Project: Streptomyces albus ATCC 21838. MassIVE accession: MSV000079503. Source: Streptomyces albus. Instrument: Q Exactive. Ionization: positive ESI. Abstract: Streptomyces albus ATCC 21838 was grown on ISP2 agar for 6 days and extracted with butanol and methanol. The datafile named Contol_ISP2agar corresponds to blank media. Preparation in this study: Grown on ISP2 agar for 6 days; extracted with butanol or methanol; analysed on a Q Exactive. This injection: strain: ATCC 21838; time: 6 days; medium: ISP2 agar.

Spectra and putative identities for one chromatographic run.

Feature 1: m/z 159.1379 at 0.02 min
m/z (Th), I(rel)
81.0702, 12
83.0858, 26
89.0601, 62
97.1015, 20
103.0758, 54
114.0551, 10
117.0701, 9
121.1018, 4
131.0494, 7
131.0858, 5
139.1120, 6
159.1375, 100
Likely formula C9H18O2 ([M+H]+, ion C9H19O2+). (p = 1.00).
Annotated peaks: 159.1375 C9H19O2+ (precursor); 103.0758 C5H11O2+ (C4H8 lost); 97.1015 C7H13+ (C2H6O2 lost); 83.0858 C6H11+ (C3H8O2 lost); 81.0702 C6H9+ (C3H10O2 lost)
Ranked candidates for C9H18O2 [M+H]+: Perlargonic acid, CCCCCCCCC(=O)O 30%; 7-methyloctanoic acid, CC(C)CCCCCC(=O)O 10%; 4-Methyl-octanoic Acid, CCCCC(C)CCC(=O)O 5%; 6-methyloctanoic acid, CCC(C)CCCCC(=O)O 5%; none of these 50%

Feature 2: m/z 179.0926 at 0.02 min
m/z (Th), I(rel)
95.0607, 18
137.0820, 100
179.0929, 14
Likely formula C8H10N4O ([M+H]+, ion C8H11N4O+). (p = 0.91).
Annotated peaks: 179.0929 C8H11N4O+ (precursor); 137.0820 C6H9N4+ (C2H2O lost); 95.0607 C5H7N2+ (C3H4N2O lost)

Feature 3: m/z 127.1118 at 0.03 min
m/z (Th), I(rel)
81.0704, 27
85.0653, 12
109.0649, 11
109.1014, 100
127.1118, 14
Composition C8H15O+; not identified further. (p = 0.99).
Annotated peaks: 127.1118 C8H15O+ (precursor); 109.1014 C8H13+ (H2O lost); 85.0653 C5H9O+ (C3H6 lost); 81.0704 C6H9+ (C2H6O lost)

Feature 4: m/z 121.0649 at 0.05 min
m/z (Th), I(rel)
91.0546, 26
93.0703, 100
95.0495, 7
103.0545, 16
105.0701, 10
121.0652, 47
Composition C8H9O+; not identified further. (p = 1.00).
Annotated peaks: 121.0652 C8H9O+ (precursor); 103.0545 C8H7+ (H2O lost); 95.0495 C6H7O+ (C2H2 lost); 93.0703 C7H9+ (CO lost); 91.0546 C7H7+ (CH2O lost)

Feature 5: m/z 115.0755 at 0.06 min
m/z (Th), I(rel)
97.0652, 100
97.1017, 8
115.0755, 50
Likely formula C6H10O2 ([M+H]+, ion C6H11O2+). (p = 0.94).
Annotated peaks: 115.0755 C6H11O2+ (precursor); 97.0652 C6H9O+ (H2O lost)
Ranked candidates for C6H10O2 [M+H]+: 3-hexenoic acid, CCC=CCC(=O)O 19%; 5-Hexanolide, CC1CCCC(=O)O1 6%; Hexane-2,5-dione, CC(=O)CCC(C)=O 6%; 4-Methyl-2-pentenoic acid, CC(C)C=CC(=O)O 5%; Cyclopentanecarboxylic acid, O=C(O)C1CCCC1 4%; none of these 60%

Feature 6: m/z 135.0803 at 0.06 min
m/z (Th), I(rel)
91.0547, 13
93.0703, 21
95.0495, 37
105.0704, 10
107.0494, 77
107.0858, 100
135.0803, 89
Composition C9H11O+; not identified further. (p = 1.00).
Annotated peaks: 135.0803 C9H11O+ (precursor); 107.0858 C8H11+ (CO lost); 107.0494 C7H7O+ (C2H4 lost); 105.0704 C8H9+ (CH2O lost); 95.0495 C6H7O+ (C3H4 lost); 93.0703 C7H9+ (C2H2O lost); 91.0547 C7H7+ (C2H4O lost)

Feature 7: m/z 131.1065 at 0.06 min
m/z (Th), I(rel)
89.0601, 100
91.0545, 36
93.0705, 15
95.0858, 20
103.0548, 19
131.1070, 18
Likely formula C7H14O2 ([M+H]+, ion C7H15O2+). (p = 0.96).
Annotated peaks: 131.1070 C7H15O2+ (precursor); 95.0858 C7H11+ (2 H2O lost)
Ranked candidates for C7H14O2 [M+H]+: pentyl acetate, CCCCCOC(C)=O 41%; Methyl hexanoate, CCCCCC(=O)OC 11%; propyl butanoate, CCCOC(=O)CCC 10%; none of these 38%

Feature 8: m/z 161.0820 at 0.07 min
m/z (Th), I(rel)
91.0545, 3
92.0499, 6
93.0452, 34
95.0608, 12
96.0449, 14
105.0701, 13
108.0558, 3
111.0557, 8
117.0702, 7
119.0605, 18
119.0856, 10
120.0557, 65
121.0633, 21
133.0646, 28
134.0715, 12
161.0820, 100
Composition C8H9N4+; not identified further. (p = 1.00).
Annotated peaks: 161.0820 C8H9N4+ (precursor); 134.0715 C7H8N3+ (HCN lost); 133.0646 C7H7N3+•; 121.0633 C6H7N3+•; 120.0557 C6H6N3+ (C2H3N lost); 119.0605 C7H7N2+ (CH2N2 lost); 108.0558 C5H6N3+ (C3H3N lost); 95.0608 C5H7N2+ (C3H2N2 lost); 93.0452 C5H5N2+ (C3H4N2 lost); 92.0499 C6H6N+ (C2H3N3 lost)

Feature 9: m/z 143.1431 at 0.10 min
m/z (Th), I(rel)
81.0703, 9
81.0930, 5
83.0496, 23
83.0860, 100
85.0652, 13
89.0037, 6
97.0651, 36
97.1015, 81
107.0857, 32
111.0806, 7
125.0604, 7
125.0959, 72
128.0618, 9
Likely formula C9H18O ([M+H]+, ion C9H19O+). (p = 1.00).
Annotated peaks: 97.1015 C7H13+ (C2H6O lost); 85.0652 C5H9O+ (C4H10 lost); 83.0860 C6H11+ (C3H8O lost); 81.0703 C6H9+ (C3H10O lost)

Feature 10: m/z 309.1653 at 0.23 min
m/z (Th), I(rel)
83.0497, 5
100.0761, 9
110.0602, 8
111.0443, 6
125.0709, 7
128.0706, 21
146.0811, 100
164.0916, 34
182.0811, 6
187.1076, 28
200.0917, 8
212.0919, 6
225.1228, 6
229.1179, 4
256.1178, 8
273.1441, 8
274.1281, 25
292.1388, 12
Likely formula C12H24N2O7 ([M+H]+, ion C12H25N2O7+). (p = 0.95).
Annotated peaks: 292.1388 C12H22NO7+ (NH3 lost); 274.1281 C12H20NO6+ (H2O + NH3 lost); 273.1441 C12H21N2O5+ (2 H2O lost); 256.1178 C12H18NO5+ (2 H2O + NH3 lost); 229.1179 C10H17N2O4+ (C2H8O3 lost); 212.0919 C10H14NO4+ (C2H11NO3 lost); 200.0917 C9H14NO4+; 187.1076 C8H15N2O3+; 182.0811 C9H12NO3+; 164.0916 C6H14NO4+; 146.0811 C6H12NO3+; 128.0706 C6H10NO2+; 125.0709 C6H9N2O+; 111.0443 C6H7O2+; 110.0602 C6H8NO+; 100.0761 C5H10NO+; 83.0497 C5H7O+
Ranked candidates for C12H24N2O7 [M+H]+: CC1OC(OC2C(O)OC(C)C(N)C2O)C(O)C(O)C1N 14%; CC1OC(OC2C(N)C(O)OC(C)C2O)C(N)C(O)C1O (in silico) 4%; none of these 82%

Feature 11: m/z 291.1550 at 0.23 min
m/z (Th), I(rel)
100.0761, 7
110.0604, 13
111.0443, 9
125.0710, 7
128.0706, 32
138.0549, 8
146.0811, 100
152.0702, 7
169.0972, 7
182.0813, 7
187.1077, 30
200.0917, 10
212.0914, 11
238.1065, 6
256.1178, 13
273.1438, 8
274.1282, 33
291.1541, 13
Composition C12H23N2O6+; not identified further. (p = 0.99).
Annotated peaks: 291.1541 C12H23N2O6+ (precursor); 274.1282 C12H20NO6+ (NH3 lost); 256.1178 C12H18NO5+ (H2O + NH3 lost); 212.0914 C10H14NO4+ (C2H9NO2 lost); 200.0917 C9H14NO4+ (C3H9NO2 lost); 187.1077 C8H15N2O3+; 182.0813 C9H12NO3+; 169.0972 C8H13N2O2+; 152.0702 C8H10NO2+; 146.0811 C6H12NO3+; 138.0549 C7H8NO2+; 128.0706 C6H10NO2+; 125.0710 C6H9N2O+; 111.0443 C6H7O2+; 110.0604 C6H8NO+; 100.0761 C5H10NO+

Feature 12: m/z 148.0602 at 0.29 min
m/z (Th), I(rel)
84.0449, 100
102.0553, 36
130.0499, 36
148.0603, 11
[M+H]+ of C5H9NO4: glutamic acid, NC(CCC(=O)O)C(=O)O. (p = 0.93).
Annotated peaks: 148.0603 C5H10NO4+ (precursor); 130.0499 C5H8NO3+ (H2O lost); 102.0553 C4H8NO2+ (CH2O2 lost); 84.0449 C4H6NO+ (CH2O2 + H2O lost)
Ranked candidates for C5H9NO4 [M+H]+: glutamic acid, NC(CCC(=O)O)C(=O)O 93%; none of these 7%

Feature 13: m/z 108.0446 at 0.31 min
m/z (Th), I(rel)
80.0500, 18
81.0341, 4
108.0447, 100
Likely formula C6H5NO ([M+H]+, ion C6H6NO+). (p = 0.90).
Annotated peaks: 108.0447 C6H6NO+ (precursor); 81.0341 C5H5O+ (HCN lost); 80.0500 C5H6N+ (CO lost)
Ranked candidates for C6H5NO [M+H]+: Pyridine-3-carbaldehyde, O=Cc1cccnc1 37%; Pyridine-2-carbaldehyde, O=Cc1ccccn1 4%; Pyridine-4-carbaldehyde, O=Cc1ccncc1 4%; none of these 55%

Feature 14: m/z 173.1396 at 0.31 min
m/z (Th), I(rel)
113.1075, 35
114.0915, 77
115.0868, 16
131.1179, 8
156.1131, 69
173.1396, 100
Level 2: Acetylagmatine | C7H16N4O | [M+H]+ | C(CCNC(C)=O)CN=C(N)N.
Annotated peaks: 173.1396 C7H17N4O+ (precursor); 156.1131 C7H14N3O+ (NH3 lost); 131.1179 C6H15N2O+ (CH2N2 lost); 115.0868 C5H11N2O+ (C2H6N2 lost); 114.0915 C6H12NO+ (CH5N3 lost); 113.1075 C6H13N2+ (CH4N2O lost)

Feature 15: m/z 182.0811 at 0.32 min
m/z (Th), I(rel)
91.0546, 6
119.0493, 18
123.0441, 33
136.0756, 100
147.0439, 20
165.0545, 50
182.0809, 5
[M+H]+, C9H11NO3, NC(Cc1ccc(O)cc1)C(=O)O, Tyrosine [level 2].
Annotated peaks: 182.0809 C9H12NO3+ (precursor); 165.0545 C9H9O3+ (NH3 lost); 147.0439 C9H7O2+ (H2O + NH3 lost); 136.0756 C8H10NO+ (CH2O2 lost); 123.0441 C7H7O2+ (C2H5NO lost); 119.0493 C8H7O+ (CH5NO2 lost); 91.0546 C7H7+ (C2H5NO3 lost)

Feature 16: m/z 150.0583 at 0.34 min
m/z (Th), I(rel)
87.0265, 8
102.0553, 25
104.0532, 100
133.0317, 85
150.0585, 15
Composition C5H12NO2S+; not identified further. (p = 1.00).
Annotated peaks: 150.0585 C5H12NO2S+ (precursor); 133.0317 C5H9O2S+ (NH3 lost); 104.0532 C4H10NS+ (CH2O2 lost); 102.0553 C4H8NO2+ (CH4S lost); 87.0265 C4H7S+ (CH5NO2 lost)

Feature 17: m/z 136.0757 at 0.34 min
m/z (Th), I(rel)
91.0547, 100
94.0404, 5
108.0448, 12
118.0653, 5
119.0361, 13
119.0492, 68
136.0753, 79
Composition C8H10NO+; not identified further. May be an in-source fragment. (p = 1.00).
Annotated peaks: 136.0753 C8H10NO+ (precursor); 119.0492 C8H7O+ (NH3 lost); 118.0653 C8H8N+ (H2O lost); 108.0448 C6H6NO+ (C2H4 lost); 91.0547 C7H7+ (CH3NO lost)

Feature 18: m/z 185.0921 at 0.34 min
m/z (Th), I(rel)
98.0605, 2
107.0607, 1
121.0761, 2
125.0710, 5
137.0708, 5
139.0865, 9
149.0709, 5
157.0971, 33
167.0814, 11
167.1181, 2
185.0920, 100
Composition C8H13N2O3+; not identified further. (p = 0.99).
Annotated peaks: 185.0920 C8H13N2O3+ (precursor); 167.0814 C8H11N2O2+ (H2O lost); 157.0971 C7H13N2O2+ (CO lost); 149.0709 C8H9N2O+ (2 H2O lost); 139.0865 C7H11N2O+ (CH2O2 lost); 137.0708 C7H9N2O+ (CH4O2 lost); 125.0710 C6H9N2O+ (C2H4O2 lost); 121.0761 C7H9N2+ (CH2O2 + H2O lost); 107.0607 C6H7N2+ (C2H6O3 lost); 98.0605 C5H8NO+ (C3H5NO2 lost)

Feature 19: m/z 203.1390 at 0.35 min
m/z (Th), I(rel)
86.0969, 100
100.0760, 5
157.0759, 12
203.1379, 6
Likely formula C9H18N2O3 ([M+H]+, ion C9H19N2O3+). Class: Carboxylic acids and derivatives. (p = 0.96).
Annotated peaks: 203.1379 C9H19N2O3+ (precursor); 100.0760 C5H10NO+; 86.0969 C5H12N+
Ranked candidates for C9H18N2O3 [M+H]+: Ala-Ile, CCC(C)C(NC(=O)C(C)N)C(=O)O 23%; Ala-Leu, CC(C)CC(NC(=O)C(C)N)C(=O)O 4%; none of these 73%

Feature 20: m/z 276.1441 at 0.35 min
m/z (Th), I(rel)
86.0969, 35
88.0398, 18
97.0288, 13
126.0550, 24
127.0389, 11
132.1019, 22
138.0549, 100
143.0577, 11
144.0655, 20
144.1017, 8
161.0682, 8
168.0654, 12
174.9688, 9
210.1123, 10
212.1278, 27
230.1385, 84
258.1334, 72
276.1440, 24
Composition C12H22NO6+; not identified further. Class: Carboxylic acids and derivatives. (p = 1.00).
Annotated peaks: 276.1440 C12H22NO6+ (precursor); 258.1334 C12H20NO5+ (H2O lost); 230.1385 C11H20NO4+ (CH2O2 lost); 212.1278 C11H18NO3+ (CH2O2 + H2O lost); 210.1123 C11H16NO3+ (CH6O3 lost); 144.1017 C7H14NO2+; 144.0655 C6H10NO3+; 138.0549 C7H8NO2+; 132.1019 C6H14NO2+; 127.0389 C6H7O3+; 126.0550 C6H8NO2+; 97.0288 C5H5O2+; 88.0398 C3H6NO2+; 86.0969 C5H12N+

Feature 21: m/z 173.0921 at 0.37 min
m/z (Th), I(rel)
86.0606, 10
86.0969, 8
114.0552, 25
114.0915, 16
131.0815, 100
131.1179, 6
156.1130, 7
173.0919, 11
Composition C7H13N2O3+; not identified further. (p = 0.99).
Annotated peaks: 173.0919 C7H13N2O3+ (precursor); 131.0815 C5H11N2O2+ (C2H2O lost); 114.0915 C6H12NO+ (CHNO2 lost); 114.0552 C5H8NO2+ (C2H5NO lost); 86.0969 C5H12N+ (C2HNO3 lost); 86.0606 C4H8NO+ (C3H5NO2 lost)

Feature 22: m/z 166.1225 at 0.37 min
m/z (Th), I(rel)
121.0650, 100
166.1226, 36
Composition C10H16NO+; not identified further. (p = 1.00).
Annotated peaks: 166.1226 C10H16NO+ (precursor); 121.0650 C8H9O+ (C2H7N lost)

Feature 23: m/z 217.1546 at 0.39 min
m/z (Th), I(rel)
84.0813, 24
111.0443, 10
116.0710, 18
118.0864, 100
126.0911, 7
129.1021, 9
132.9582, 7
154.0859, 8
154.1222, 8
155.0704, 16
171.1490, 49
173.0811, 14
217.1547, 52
Likely formula C10H20N2O3 ([M+H]+, ion C10H21N2O3+). (p = 0.91).
Annotated peaks: 217.1547 C10H21N2O3+ (precursor); 171.1490 C9H19N2O+ (CH2O2 lost); 154.1222 C9H16NO+ (CH5NO2 lost); 154.0859 C8H12NO2+ (C2H9NO lost); 129.1021 C6H13N2O+ (C4H8O2 lost); 126.0911 C7H12NO+ (C3H9NO2 lost); 118.0864 C5H12NO2+ (C5H9NO lost); 116.0710 C5H10NO2+; 111.0443 C6H7O2+; 84.0813 C5H10N+

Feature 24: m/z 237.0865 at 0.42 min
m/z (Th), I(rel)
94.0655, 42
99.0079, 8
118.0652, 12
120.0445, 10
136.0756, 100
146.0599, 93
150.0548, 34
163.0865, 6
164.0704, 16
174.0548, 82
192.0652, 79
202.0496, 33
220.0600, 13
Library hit: Formylkynurenine; C11H12N2O4; [M+H]+; c1cccc(C(=O)CC(N)C(=O)O)c1NC=O.
Annotated peaks: 220.0600 C11H10NO4+ (NH3 lost); 202.0496 C11H8NO3+ (H2O + NH3 lost); 192.0652 C10H10NO3+ (CH3NO lost); 174.0548 C10H8NO2+ (CH5NO2 lost); 164.0704 C9H10NO2+ (C2H3NO2 lost); 163.0865 C9H11N2O+ (C2H2O3 lost); 150.0548 C8H8NO2+ (C3H5NO2 lost); 146.0599 C9H8NO+ (C2H5NO3 lost); 136.0756 C8H10NO+; 120.0445 C7H6NO+; 118.0652 C8H8N+; 99.0079 C4H3O3+; 94.0655 C6H8N+

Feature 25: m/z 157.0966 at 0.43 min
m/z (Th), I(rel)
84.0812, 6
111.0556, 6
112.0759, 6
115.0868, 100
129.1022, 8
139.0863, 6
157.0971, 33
Composition C7H13N2O2+; not identified further. (p = 0.92).
Annotated peaks: 157.0971 C7H13N2O2+ (precursor); 139.0863 C7H11N2O+ (H2O lost); 129.1022 C6H13N2O+ (CO lost); 115.0868 C5H11N2O+ (C2H2O lost); 112.0759 C6H10NO+ (CH3NO lost); 111.0556 C5H7N2O+ (C2H6O lost); 84.0812 C5H10N+ (C2H3NO2 lost)

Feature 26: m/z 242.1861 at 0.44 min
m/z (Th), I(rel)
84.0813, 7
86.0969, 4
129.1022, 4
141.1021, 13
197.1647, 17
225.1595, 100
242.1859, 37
Likely formula C12H23N3O2 ([M+H]+, ion C12H24N3O2+). (p = 0.74).
Annotated peaks: 242.1859 C12H24N3O2+ (precursor); 225.1595 C12H21N2O2+ (NH3 lost); 197.1647 C11H21N2O+ (CH3NO lost); 141.1021 C7H13N2O+; 129.1022 C6H13N2O+; 86.0969 C5H12N+; 84.0813 C5H10N+
Ranked candidates for C12H23N3O2 [M+H]+: 3-(4-aminobutyl)-6-(2-methylpropyl)piperazine-2,5-dione, CC(C)CC1NC(=O)C(CCCCN)NC1=O 40%; 3-(4-aminobutyl)-6-[(2S)-butan-2-yl]piperazine-2,5-dione, CCC(C)C1NC(=O)C(CCCCN)NC1=O (in silico) 10%; none of these 50%

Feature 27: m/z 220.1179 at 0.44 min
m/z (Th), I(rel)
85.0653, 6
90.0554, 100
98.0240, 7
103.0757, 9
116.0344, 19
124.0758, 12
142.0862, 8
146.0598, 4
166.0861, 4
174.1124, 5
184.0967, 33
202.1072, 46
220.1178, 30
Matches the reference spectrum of pantothenic acid. Formula C9H17NO5, ion [M+H]+, structure C(O)(C(=O)NCCC(=O)O)C(C)(C)CO.
Annotated peaks: 220.1178 C9H18NO5+ (precursor); 202.1072 C9H16NO4+ (H2O lost); 184.0967 C9H14NO3+ (2 H2O lost); 174.1124 C8H16NO3+ (CH2O2 lost); 166.0861 C9H12NO2+ (3 H2O lost); 142.0862 C7H12NO2+ (C2H6O3 lost); 124.0758 C7H10NO+ (C2H8O4 lost); 116.0344 C4H6NO3+; 103.0757 C5H11O2+; 98.0240 C4H4NO2+; 90.0554 C3H8NO2+; 85.0653 C5H9O+

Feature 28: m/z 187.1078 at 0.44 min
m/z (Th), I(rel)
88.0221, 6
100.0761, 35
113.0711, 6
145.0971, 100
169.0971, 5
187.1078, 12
Likely formula C8H14N2O3 ([M+H]+, ion C8H15N2O3+). (p = 0.77).
Annotated peaks: 187.1078 C8H15N2O3+ (precursor); 169.0971 C8H13N2O2+ (H2O lost); 145.0971 C6H13N2O2+ (C2H2O lost); 113.0711 C5H9N2O+ (C3H6O2 lost); 100.0761 C5H10NO+ (C3H5NO2 lost)

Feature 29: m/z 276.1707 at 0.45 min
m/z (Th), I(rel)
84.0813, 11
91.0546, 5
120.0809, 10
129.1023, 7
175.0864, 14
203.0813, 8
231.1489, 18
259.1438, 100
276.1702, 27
Likely formula C15H21N3O2 ([M+H]+, ion C15H22N3O2+). Class: Carboxylic acids and derivatives. (p = 0.70).
Annotated peaks: 276.1702 C15H22N3O2+ (precursor); 259.1438 C15H19N2O2+ (NH3 lost); 231.1489 C14H19N2O+ (CH3NO lost); 203.0813 C11H11N2O2+ (C4H11N lost); 175.0864 C10H11N2O+; 129.1023 C6H13N2O+; 120.0809 C8H10N+; 91.0546 C7H7+; 84.0813 C5H10N+
Ranked candidates for C15H21N3O2 [M+H]+: 3-(4-aminobutyl)-6-benzylpiperazine-2,5-dione, NCCCCC1NC(=O)C(Cc2ccccc2)NC1=O 39%; none of these 61%
